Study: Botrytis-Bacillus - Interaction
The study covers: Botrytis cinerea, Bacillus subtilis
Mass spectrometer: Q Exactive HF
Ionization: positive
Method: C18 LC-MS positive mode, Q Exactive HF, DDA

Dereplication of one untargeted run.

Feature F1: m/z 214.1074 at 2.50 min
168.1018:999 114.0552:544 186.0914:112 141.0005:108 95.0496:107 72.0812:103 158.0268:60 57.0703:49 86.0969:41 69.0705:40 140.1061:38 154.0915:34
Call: Composition C10H16NO4+; not identified further.
Fragment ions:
168.1018: C9H14NO2+ loss of CH2O2
114.0552: C5H8NO2+ loss of C5H8O2
95.0496: C6H7O+ loss of C4H9NO3
86.0969: C5H12N+ loss of C5H4O4
72.0812: C4H10N+ loss of C6H6O4
57.0703: C4H9+ loss of C6H7NO4

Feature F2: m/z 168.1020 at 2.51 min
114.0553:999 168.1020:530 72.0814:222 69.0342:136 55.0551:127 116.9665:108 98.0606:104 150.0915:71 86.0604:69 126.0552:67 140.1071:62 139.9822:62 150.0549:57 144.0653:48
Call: Composition C9H14NO2+; not identified further.
Ranked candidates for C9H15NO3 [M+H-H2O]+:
1-(2-hydroxybutyl)-3-methylpyrrolidine-2,5-dione, CCC(O)CN1C(=O)CC(C)C1=O 0.13
CC1CC(=O)N(C(C)(C)CO)C1=O 0.03
other 0.84
Fragment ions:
168.1020: C9H14NO2+ precursor
150.0915: C9H12NO+ loss of H2O
140.1071: C8H14NO+ loss of CO
126.0552: C6H8NO2+ loss of C3H6
114.0553: C5H8NO2+ loss of C4H6
98.0606: C5H8NO+ loss of C4H6O
86.0604: C4H8NO+ loss of C5H6O
72.0814: C4H10N+ loss of C5H4O2
69.0342: C4H5O+ loss of C5H9NO
55.0551: C4H7+ loss of C5H7NO2

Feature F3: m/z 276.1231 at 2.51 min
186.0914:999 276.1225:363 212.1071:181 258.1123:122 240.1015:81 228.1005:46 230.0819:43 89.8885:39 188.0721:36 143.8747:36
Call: Composition C15H18NO4+; not identified further.
Fragment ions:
276.1225: C15H18NO4+ precursor
258.1123: C15H16NO3+ loss of H2O
240.1015: C15H14NO2+ loss of 2 H2O
230.0819: C13H12NO3+ loss of C2H6O
212.1071: C14H14NO+ loss of CH2O2 + H2O
186.0914: C12H12NO+ loss of C3H6O3

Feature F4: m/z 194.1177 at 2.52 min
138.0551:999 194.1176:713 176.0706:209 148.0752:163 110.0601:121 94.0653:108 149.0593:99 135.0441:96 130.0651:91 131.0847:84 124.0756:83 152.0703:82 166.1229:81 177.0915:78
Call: Likely formula C11H15NO2 ([M+H]+, ion C11H16NO2+).
Ranked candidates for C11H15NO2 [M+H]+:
Butyl 4-aminobenzoate, CCCCOC(=O)c1ccc(N)cc1 0.06
Tert-butyl 3-aminobenzoate, CC(C)(C)OC(=O)c1cccc(N)c1 0.04
other 0.90
Fragment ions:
194.1176: C11H16NO2+ precursor
177.0915: C11H13O2+ loss of NH3
166.1229: C10H16NO+ loss of CO
152.0703: C8H10NO2+ loss of C3H6
149.0593: C9H9O2+ loss of C2H7N
148.0752: C9H10NO+ loss of C2H6O
138.0551: C7H8NO2+ loss of C4H8
135.0441: C8H7O2+ loss of C3H9N
130.0651: C9H8N+ loss of C2H8O2
124.0756: C7H10NO+ loss of C4H6O
110.0601: C6H8NO+ loss of C5H8O
94.0653: C6H8N+ loss of C5H8O2

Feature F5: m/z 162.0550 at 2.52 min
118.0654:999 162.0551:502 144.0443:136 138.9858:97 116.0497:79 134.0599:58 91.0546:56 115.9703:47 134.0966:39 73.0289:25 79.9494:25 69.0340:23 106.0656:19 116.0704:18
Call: [M+H]+, C9H7NO2, c1cccc2c(C(=O)O)c[nH]c12, Indole-3-carboxylic acid [level 2].
Fragment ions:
162.0551: C9H8NO2+ precursor
144.0443: C9H6NO+ loss of H2O
134.0599: C8H8NO+ loss of CO
118.0654: C8H8N+ loss of CO2
116.0497: C8H6N+ loss of CH2O2
91.0546: C7H7+ loss of C2HNO2

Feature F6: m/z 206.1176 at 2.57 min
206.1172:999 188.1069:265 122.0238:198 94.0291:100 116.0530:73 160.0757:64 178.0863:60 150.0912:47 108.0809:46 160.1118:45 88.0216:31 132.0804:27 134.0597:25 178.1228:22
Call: Composition C12H16NO2+; not identified further.
Fragment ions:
206.1172: C12H16NO2+ precursor
188.1069: C12H14NO+ loss of H2O
178.1228: C11H16NO+ loss of CO
178.0863: C10H12NO2+ loss of C2H4
160.1118: C11H14N+ loss of CH2O2
160.0757: C10H10NO+ loss of C2H6O
150.0912: C9H12NO+ loss of C3H4O
134.0597: C8H8NO+ loss of C4H8O
132.0804: C9H10N+ loss of C3H6O2
122.0238: C6H4NO2+ loss of C6H12
108.0809: C7H10N+ loss of C5H6O2
94.0291: C5H4NO+ loss of C7H12O

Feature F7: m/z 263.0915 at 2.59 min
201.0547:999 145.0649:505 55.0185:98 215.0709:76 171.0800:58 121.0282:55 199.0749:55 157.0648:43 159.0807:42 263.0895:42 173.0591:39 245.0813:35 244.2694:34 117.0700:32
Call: Composition C14H15O5+; not identified further.
Fragment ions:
263.0895: C14H15O5+ precursor
215.0709: C13H11O3+ loss of CH4O2
201.0547: C12H9O3+ loss of C2H6O2
199.0749: C13H11O2+ loss of CH2O2 + H2O
171.0800: C12H11O+ loss of C2H4O4
159.0807: C11H11O+ loss of C3H4O4
157.0648: C11H9O+ loss of C3H6O4
145.0649: C10H9O+ loss of C4H6O4
121.0282: C7H5O2+ loss of C7H10O3
55.0185: C3H3O+

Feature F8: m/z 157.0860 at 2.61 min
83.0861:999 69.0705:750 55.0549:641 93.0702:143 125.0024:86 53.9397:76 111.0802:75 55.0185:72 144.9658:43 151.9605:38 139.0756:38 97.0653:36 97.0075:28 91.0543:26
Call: Composition C8H13O3+; not identified further.
Fragment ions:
111.0802: C7H11O+ loss of CH2O2
93.0702: C7H9+ loss of CH2O2 + H2O
83.0861: C6H11+ loss of C2H2O3
69.0705: C5H9+ loss of C3H4O3
55.0549: C4H7+ loss of C4H6O3
55.0185: C3H3O+ loss of C5H10O2

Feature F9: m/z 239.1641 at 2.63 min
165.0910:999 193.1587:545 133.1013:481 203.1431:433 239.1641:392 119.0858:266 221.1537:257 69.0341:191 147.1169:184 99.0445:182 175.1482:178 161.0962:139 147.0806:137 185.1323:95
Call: Likely formula C14H22O3 ([M+H]+, ion C14H23O3+).
Fragment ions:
239.1641: C14H23O3+ precursor
221.1537: C14H21O2+ loss of H2O
203.1431: C14H19O+ loss of 2 H2O
193.1587: C13H21O+ loss of CH2O2
185.1323: C14H17+ loss of 3 H2O
175.1482: C13H19+ loss of CH2O2 + H2O
165.0910: C10H13O2+ loss of C4H10O
161.0962: C11H13O+ loss of C3H10O2
147.1169: C11H15+ loss of C3H8O3
133.1013: C10H13+ loss of C4H10O3
119.0858: C9H11+ loss of C5H12O3
99.0445: C5H7O2+ loss of C9H16O
69.0341: C4H5O+ loss of C10H18O2

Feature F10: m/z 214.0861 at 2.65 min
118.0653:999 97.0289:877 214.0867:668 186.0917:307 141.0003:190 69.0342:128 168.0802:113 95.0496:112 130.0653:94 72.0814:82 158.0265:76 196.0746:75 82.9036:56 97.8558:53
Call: Composition C13H12NO2+; not identified further.
Fragment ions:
214.0867: C13H12NO2+ precursor
186.0917: C12H12NO+ loss of CO
168.0802: C12H10N+ loss of CH2O2
130.0653: C9H8N+ loss of C4H4O2
118.0653: C8H8N+ loss of C5H4O2
97.0289: C5H5O2+ loss of C8H7N
95.0496: C6H7O+ loss of C7H5NO
69.0342: C4H5O+ loss of C9H7NO

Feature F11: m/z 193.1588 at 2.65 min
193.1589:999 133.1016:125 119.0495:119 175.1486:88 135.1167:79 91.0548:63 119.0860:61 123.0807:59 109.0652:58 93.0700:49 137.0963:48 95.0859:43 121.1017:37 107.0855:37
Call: Composition C13H21O+; not identified further. Co-elutes with F9, which gives this ion as a fragment: possibly formed in the source.
Fragment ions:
193.1589: C13H21O+ precursor
175.1486: C13H19+ loss of H2O
137.0963: C9H13O+ loss of C4H8
135.1167: C10H15+ loss of C3H6O
133.1016: C10H13+ loss of C3H8O
123.0807: C8H11O+ loss of C5H10
121.1017: C9H13+ loss of C4H8O
119.0860: C9H11+ loss of C4H10O
109.0652: C7H9O+ loss of C6H12
107.0855: C8H11+ loss of C5H10O
95.0859: C7H11+ loss of C6H10O
93.0700: C7H9+ loss of C6H12O
91.0548: C7H7+ loss of C6H14O

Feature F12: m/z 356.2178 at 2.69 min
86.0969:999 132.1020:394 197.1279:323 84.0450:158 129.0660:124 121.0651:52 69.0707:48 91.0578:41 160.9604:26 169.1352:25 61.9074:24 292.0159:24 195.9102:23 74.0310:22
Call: Composition C17H30N3O5+; not identified further.
Fragment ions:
197.1279: C10H17N2O2+ loss of C7H13NO3
132.1020: C6H14NO2+
129.0660: C5H9N2O2+
121.0651: C8H9O+
86.0969: C5H12N+
84.0450: C4H6NO+
69.0707: C5H9+
